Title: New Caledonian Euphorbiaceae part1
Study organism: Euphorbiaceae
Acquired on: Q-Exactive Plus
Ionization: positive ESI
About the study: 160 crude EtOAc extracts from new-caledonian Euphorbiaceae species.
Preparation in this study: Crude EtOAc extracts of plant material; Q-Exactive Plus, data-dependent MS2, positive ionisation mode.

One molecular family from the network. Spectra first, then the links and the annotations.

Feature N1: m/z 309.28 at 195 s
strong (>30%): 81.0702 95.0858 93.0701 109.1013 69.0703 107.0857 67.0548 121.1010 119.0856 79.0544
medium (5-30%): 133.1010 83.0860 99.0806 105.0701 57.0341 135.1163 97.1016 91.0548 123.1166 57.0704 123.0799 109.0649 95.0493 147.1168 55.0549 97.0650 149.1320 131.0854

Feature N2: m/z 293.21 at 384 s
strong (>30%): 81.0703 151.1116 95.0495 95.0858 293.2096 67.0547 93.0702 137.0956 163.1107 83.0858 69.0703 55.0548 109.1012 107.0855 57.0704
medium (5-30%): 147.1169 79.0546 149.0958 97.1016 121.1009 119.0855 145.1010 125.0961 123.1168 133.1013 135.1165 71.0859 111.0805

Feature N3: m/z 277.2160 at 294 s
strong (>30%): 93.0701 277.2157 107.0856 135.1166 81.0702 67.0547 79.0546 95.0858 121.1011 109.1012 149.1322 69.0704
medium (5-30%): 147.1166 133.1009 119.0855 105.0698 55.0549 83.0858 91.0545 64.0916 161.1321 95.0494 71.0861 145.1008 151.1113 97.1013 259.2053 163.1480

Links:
N3 to N1: +32.0640, +C2H8
N3 to N2: +15.9940, +O

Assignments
N3: FA 18:4, C18H28O2, [M+H]+ (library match). The chain is known only by its carbons and double bonds.
N1: [M+H]+ of C20H36O2. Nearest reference: FA 20:2; the fit is partial. Double-bond position and branching are not determined. (fatty acid)
N2: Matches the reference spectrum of FA 18:3;O2: C18H30O4, ion [M+H-H2O]+. The places of the oxygens and of any double bond are not determined.
